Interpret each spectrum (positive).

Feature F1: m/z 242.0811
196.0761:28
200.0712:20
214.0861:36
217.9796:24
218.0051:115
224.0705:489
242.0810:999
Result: C14H12NO3+; most likely C14H11NO3 as [M+H]+. No structure assigned. Elutes at 4.4 min.
Ranked candidates for C14H11NO3 [M+H]+: 2-(2-hydroxyethyl)benzo[de]isoquinoline-1,3-dione, O=C1c2cccc3cccc(c23)C(=O)N1CCO (0.11); O=C(O)C=Cc1cc2cccc3c2n(c1=O)CC3 (0.04); none of these (0.85)
Peak assignments: m/z 242.0810 C14H12NO3+ precursor; m/z 224.0705 C14H10NO2+ (H2O lost); m/z 214.0861 C13H12NO2+ (CO lost); m/z 200.0712 C12H10NO2+ (C2H2O lost); m/z 196.0761 C13H10NO+ (CH2O2 lost)

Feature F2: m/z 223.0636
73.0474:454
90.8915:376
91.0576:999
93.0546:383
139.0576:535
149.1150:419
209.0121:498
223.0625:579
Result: Unassigned. Elutes at 4.5 min.

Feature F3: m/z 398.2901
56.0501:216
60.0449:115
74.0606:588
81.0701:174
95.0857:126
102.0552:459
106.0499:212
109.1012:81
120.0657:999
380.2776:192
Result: C22H40NO5+; most likely C22H39NO5 as [M+H]+. No structure assigned. Likely class: Carboxylic acids and derivatives. Elutes at 4.6 min.
Peak assignments: m/z 120.0657 C4H10NO3+; m/z 109.1012 C8H13+; m/z 106.0499 C3H8NO3+; m/z 102.0552 C4H8NO2+; m/z 95.0857 C7H11+; m/z 81.0701 C6H9+; m/z 74.0606 C3H8NO+; m/z 60.0449 C2H6NO+; m/z 56.0501 C3H6N+

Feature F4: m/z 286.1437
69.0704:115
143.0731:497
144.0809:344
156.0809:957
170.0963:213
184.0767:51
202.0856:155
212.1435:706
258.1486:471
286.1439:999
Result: C17H20NO3+; most likely C17H19NO3 as [M+H]+. No structure assigned. Elutes at 4.9 min.
Ranked candidates for C17H19NO3 [M+H]+: 2-[formyl(naphthalen-1-yl)amino]-4-methylpentanoic acid, CC(C)CC(C(=O)O)N(C=O)c1cccc2ccccc12 (0.09); CC(C)CC(C(=O)O)N(C=O)c1ccc2ccccc2c1 (in silico) (0.05); none of these (0.86)
Peak assignments: m/z 286.1439 C17H20NO3+ precursor; m/z 258.1486 C16H20NO2+ (CO lost); m/z 212.1435 C15H18N+ (C2H2O3 lost); m/z 184.0767 C12H10NO+; m/z 170.0963 C12H12N+; m/z 156.0809 C11H10N+; m/z 144.0809 C10H10N+; m/z 143.0731 C10H9N+•; m/z 69.0704 C5H9+

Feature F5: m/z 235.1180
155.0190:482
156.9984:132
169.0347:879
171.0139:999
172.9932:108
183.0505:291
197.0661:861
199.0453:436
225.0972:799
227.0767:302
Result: Unassigned. Elutes at 4.9 min.

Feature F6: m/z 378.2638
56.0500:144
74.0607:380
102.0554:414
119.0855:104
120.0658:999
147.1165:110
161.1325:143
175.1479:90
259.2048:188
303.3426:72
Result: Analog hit: Thr-C12:0 | CCCCCCCCCCCC(=O)NC(C(=O)O)C(C)O | [M+H]+ | delta +76.0313 | +C6H4. So [M+H]+ of C22H35NO4. The link is tentative. Elutes at 4.9 min.
Peak assignments: m/z 161.1325 C12H17+; m/z 147.1165 C11H15+; m/z 120.0658 C4H10NO3+; m/z 102.0554 C4H8NO2+; m/z 74.0607 C3H8NO+; m/z 56.0500 C3H6N+

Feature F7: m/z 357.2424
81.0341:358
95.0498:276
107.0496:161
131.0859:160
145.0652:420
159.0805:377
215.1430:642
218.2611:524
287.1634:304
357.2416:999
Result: Composition C23H33O3+; not identified further. Elutes at 5.1 min.
Peak assignments: m/z 357.2416 C23H33O3+ precursor; m/z 215.1430 C15H19O+; m/z 159.0805 C11H11O+; m/z 145.0652 C10H9O+; m/z 131.0859 C10H11+; m/z 107.0496 C7H7O+; m/z 95.0498 C6H7O+; m/z 81.0341 C5H5O+

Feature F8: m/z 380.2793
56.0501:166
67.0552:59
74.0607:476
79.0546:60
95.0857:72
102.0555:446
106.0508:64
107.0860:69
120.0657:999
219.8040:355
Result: C22H38NO4+; most likely C22H37NO4 as [M+H]+. No structure assigned. Likely class: Carboxylic acids and derivatives. Elutes at 5.2 min.
Peak assignments: m/z 120.0657 C4H10NO3+; m/z 107.0860 C8H11+; m/z 106.0508 C3H8NO3+; m/z 102.0555 C4H8NO2+; m/z 95.0857 C7H11+; m/z 79.0546 C6H7+; m/z 74.0607 C3H8NO+; m/z 67.0552 C5H7+; m/z 56.0501 C3H6N+

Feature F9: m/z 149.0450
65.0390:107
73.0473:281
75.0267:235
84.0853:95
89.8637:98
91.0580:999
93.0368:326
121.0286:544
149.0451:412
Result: No annotation. Elutes at 5.2 min.

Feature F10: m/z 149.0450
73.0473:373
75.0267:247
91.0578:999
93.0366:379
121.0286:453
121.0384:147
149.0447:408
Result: Unknown. Elutes at 5.3 min.

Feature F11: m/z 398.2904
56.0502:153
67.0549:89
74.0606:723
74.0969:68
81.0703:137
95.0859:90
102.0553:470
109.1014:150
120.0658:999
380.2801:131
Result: C22H40NO5+; most likely C22H39NO5 as [M+H]+. No structure assigned. Likely class: Carboxylic acids and derivatives. Elutes at 5.5 min.
Peak assignments: m/z 380.2801 C22H38NO4+ (H2O lost); m/z 120.0658 C4H10NO3+; m/z 109.1014 C8H13+; m/z 102.0553 C4H8NO2+; m/z 95.0859 C7H11+; m/z 81.0703 C6H9+; m/z 74.0969 C4H12N+; m/z 74.0606 C3H8NO+; m/z 67.0549 C5H7+; m/z 56.0502 C3H6N+

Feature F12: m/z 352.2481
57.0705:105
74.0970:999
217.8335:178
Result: Composition C20H34NO4+; not identified further. Elutes at 5.8 min.
Peak assignments: m/z 74.0970 C4H12N+; m/z 57.0705 C4H9+

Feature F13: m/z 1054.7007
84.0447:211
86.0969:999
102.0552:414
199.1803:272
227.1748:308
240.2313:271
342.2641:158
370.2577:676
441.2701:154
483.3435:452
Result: Composition C53H96N7O14+; not identified further. Likely class: Carboxylic acids and derivatives. Elutes at 6.0 min.
Peak assignments: m/z 483.3435 C26H47N2O6+; m/z 441.2701 C20H41O10+; m/z 370.2577 C16H32N7O3+; m/z 342.2641 C19H36NO4+; m/z 199.1803 C11H23N2O+; m/z 102.0552 C4H8NO2+; m/z 86.0969 C5H12N+; m/z 84.0447 C4H6NO+

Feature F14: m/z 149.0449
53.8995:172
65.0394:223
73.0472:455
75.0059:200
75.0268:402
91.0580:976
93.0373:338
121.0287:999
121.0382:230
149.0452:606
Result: Not annotated. Elutes at 6.1 min.

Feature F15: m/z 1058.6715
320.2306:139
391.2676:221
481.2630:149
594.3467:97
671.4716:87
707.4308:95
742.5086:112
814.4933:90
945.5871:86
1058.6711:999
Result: Composition C53H93N7NaO13+; not identified further. Likely class: Peptidomimetics. Elutes at 6.3 min.
Peak assignments: m/z 1058.6711 C53H93N7NaO13+ precursor; m/z 707.4308 C32H64N2NaO13+; m/z 391.2676 C16H35N6O5+; m/z 320.2306 C13H30N5O4+

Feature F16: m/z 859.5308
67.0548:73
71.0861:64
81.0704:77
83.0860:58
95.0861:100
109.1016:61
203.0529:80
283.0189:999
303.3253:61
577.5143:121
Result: C43H81NaO13P+; most likely C43H81O13P as [M+Na]+. No structure assigned. Likely class: Glycerophospholipids. Elutes at 8.1 min.
Peak assignments: m/z 283.0189 C6H13NaO9P+; m/z 203.0529 C6H12NaO6+; m/z 109.1016 C8H13+; m/z 95.0861 C7H11+; m/z 83.0860 C6H11+; m/z 81.0704 C6H9+; m/z 71.0861 C5H11+; m/z 67.0548 C5H7+

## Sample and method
Organisms in the study include: Botrytis cinerea, Bacillus subtilis
MS platform: Q Exactive HF
Method: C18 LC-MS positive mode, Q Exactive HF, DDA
Data set: Botrytis-Bacillus - Interaction
